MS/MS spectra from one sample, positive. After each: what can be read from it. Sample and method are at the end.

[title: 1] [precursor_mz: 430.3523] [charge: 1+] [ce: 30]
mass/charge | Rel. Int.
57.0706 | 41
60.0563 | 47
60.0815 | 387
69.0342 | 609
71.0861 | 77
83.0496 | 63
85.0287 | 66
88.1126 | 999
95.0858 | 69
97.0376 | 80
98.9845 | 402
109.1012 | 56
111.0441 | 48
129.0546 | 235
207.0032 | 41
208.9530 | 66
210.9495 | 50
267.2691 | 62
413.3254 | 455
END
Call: The ion is C24H48NO5+. Observed at 711 s.
Assigned peaks: 267.2691 C18H35O+ (C6H13NO4 lost); 129.0546 C6H9O3+; 111.0441 C6H7O2+; 109.1012 C8H13+; 95.0858 C7H11+; 85.0287 C4H5O2+; 83.0496 C5H7O+; 71.0861 C5H11+; 69.0342 C4H5O+; 57.0706 C4H9+

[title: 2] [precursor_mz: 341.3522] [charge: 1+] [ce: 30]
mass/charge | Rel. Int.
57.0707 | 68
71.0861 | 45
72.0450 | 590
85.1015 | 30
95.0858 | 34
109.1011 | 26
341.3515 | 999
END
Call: Formula C21H44N2O ([M+H]+), rings plus double bonds: 1. No structure assigned. Observed at 713 s.
Assigned peaks: 341.3515 C21H45N2O+ (precursor); 109.1011 C8H13+; 95.0858 C7H11+; 85.1015 C6H13+; 72.0450 C3H6NO+; 71.0861 C5H11+; 57.0707 C4H9+

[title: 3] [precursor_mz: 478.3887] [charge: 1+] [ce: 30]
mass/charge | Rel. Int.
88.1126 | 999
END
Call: Ion formula probably C29H52NO4+. Observed at 722 s.
Assigned peaks: 88.1126 C5H14N+

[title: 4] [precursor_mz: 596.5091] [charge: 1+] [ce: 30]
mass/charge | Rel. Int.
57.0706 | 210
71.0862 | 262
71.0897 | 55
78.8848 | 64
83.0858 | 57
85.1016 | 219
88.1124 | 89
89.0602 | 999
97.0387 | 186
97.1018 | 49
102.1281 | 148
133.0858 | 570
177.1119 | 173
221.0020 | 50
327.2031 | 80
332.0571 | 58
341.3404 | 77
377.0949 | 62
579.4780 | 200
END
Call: Ion C32H70NO8+, likely [M+NH4]+ of C32H66O8; structure open. Class: Organooxygen compounds. Observed at 706 s.
Assigned peaks: 327.2031 C14H31O8+; 97.1018 C7H13+; 85.1016 C6H13+; 83.0858 C6H11+; 71.0862 C5H11+; 57.0706 C4H9+
Candidates for C32H66O8 [M+NH4]+, with the chance of each: CCCCCCCCCCCCCCCCCCOCCOCCOCCOCCOCCOCCOCCO 0.51; not listed 0.49

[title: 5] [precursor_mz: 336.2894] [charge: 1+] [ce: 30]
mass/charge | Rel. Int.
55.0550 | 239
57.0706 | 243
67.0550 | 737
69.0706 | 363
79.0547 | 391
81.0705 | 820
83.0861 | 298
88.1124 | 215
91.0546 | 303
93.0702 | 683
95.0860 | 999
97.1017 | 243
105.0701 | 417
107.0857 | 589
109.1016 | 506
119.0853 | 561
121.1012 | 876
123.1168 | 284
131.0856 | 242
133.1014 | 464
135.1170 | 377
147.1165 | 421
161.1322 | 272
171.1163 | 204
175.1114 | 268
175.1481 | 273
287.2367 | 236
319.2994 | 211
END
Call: The ion is C21H38NO2+. Observed at 722 s.
Assigned peaks: 287.2367 C20H31O+ (CH7NO lost); 175.1481 C13H19+ (C8H19NO2 lost); 175.1114 C12H15O+ (C9H23NO lost); 161.1322 C12H17+ (C9H21NO2 lost); 147.1165 C11H15+ (C10H23NO2 lost); 135.1170 C10H15+; 133.1014 C10H13+; 131.0856 C10H11+; 123.1168 C9H15+; 121.1012 C9H13+; 119.0853 C9H11+; 109.1016 C8H13+; 107.0857 C8H11+; 105.0701 C8H9+; 97.1017 C7H13+; 95.0860 C7H11+; 93.0702 C7H9+; 91.0546 C7H7+; 83.0861 C6H11+; 81.0705 C6H9+; 79.0547 C6H7+; 69.0706 C5H9+; 67.0550 C5H7+; 57.0706 C4H9+; 55.0550 C4H7+

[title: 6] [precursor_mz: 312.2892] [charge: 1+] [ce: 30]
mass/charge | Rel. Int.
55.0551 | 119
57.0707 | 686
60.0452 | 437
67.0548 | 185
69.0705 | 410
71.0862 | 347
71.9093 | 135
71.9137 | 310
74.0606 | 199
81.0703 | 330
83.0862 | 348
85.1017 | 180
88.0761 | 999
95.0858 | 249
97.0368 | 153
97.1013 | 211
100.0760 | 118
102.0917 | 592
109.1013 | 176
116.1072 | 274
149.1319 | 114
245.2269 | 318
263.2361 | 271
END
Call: The ion is C19H38NO2+. Observed at 727 s.
Assigned peaks: 245.2269 C18H29+ (CH9NO2 lost); 149.1319 C11H17+ (C8H21NO2 lost); 109.1013 C8H13+; 97.1013 C7H13+; 95.0858 C7H11+; 85.1017 C6H13+; 83.0862 C6H11+; 81.0703 C6H9+; 71.0862 C5H11+; 69.0705 C5H9+; 67.0548 C5H7+; 57.0707 C4H9+; 55.0551 C4H7+

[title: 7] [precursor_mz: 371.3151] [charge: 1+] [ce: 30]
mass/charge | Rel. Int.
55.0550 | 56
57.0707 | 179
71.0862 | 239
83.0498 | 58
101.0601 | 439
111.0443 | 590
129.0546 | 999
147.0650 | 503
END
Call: Putatively Di(2-ethylhexyl) adipate (C22H42O4, [M+H]+): CCCCC(CC)COC(=O)CCCCC(=O)OCC(CC)CCCC. Belongs to Fatty Acyls. Observed at 716 s.
Assigned peaks: 147.0650 C6H11O4+; 129.0546 C6H9O3+; 111.0443 C6H7O2+; 101.0601 C5H9O2+; 83.0498 C5H7O+; 71.0862 C5H11+; 57.0707 C4H9+ (*CCCC); 55.0550 C4H7+

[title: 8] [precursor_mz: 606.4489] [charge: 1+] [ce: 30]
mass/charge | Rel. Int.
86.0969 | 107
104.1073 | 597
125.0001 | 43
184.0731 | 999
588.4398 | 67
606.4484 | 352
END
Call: LPC 24:1, C32H64NO7P, [M+H]+; lysophosphatidylcholine by its class-specific fragments. Observed at 720 s.
Assigned peaks: 606.4484 C32H65NO7P+ (precursor); 588.4398 C32H63NO6P+ (H2O lost); 184.0731 C5H15NO4P+; 125.0001 C2H6O4P+; 104.1073 C5H14NO+; 86.0969 C5H12N+

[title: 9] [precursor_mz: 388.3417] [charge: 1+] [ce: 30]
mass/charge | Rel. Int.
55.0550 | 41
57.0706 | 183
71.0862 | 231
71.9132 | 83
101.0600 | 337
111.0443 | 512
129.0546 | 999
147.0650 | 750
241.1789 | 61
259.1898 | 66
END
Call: [M+NH4]+ of C22H42O4: Di(2-ethylhexyl) adipate, CCCCC(CC)COC(=O)CCCCC(=O)OCC(CC)CCCC. Class: Fatty Acyls. Observed at 716 s.
Assigned peaks: 147.0650 C6H11O4+; 129.0546 C6H9O3+; 111.0443 C6H7O2+; 101.0600 C5H9O2+; 71.0862 C5H11+; 57.0706 C4H9+ (*CCCC); 55.0550 C4H7+
Candidates for C22H42O4 [M+NH4]+, with the chance of each: Di(2-ethylhexyl) adipate, CCCCC(CC)COC(=O)CCCCC(=O)OCC(CC)CCCC 0.92; not listed 0.08

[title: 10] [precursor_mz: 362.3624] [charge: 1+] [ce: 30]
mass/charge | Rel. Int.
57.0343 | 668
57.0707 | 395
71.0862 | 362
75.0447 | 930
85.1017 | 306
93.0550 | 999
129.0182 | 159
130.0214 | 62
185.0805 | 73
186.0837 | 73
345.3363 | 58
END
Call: Lipid MG O-18:0 (C21H44O3, [M+NH4]+); chains and positions are not fixed. Observed at 718 s.
Assigned peaks: 345.3363 C21H45O3+ (NH3 lost); 93.0550 C3H9O3+; 85.1017 C6H13+; 75.0447 C3H7O2+; 71.0862 C5H11+; 57.0707 C4H9+; 57.0343 C3H5O+

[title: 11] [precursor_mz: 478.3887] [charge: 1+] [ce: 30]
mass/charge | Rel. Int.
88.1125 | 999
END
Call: The ion is C29H52NO4+. Class: Steroids and steroid derivatives. Observed at 701 s.
Assigned peaks: 88.1125 C5H14N+

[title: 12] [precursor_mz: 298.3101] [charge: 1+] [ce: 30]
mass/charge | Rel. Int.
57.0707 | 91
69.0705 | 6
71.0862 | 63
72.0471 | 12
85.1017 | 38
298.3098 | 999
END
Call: The ion is C19H40NO+. Observed at 718 s.
Assigned peaks: 298.3098 C19H40NO+ (precursor); 85.1017 C6H13+; 71.0862 C5H11+; 69.0705 C5H9+; 57.0707 C4H9+

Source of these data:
Species: Mus musculus
MS platform: Thermo Q Exactive Plus Orbitrap
Time: 48 hours after transfection
Material: Neuro2A cells
Method: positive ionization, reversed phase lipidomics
Strain: N2A Piezo1 knockout cell line
Sample metadata: chromatography: Reversed phase; Agilent InfinityLab Poroshell 120 EC-C18 (100 x 3mm,2.7um)
Study: Analysis of lipid profiles of N2A-Pz1-KO cells expressing tdTOMATO-vector (mock), TMEM120A, or TMEM120B
Accession: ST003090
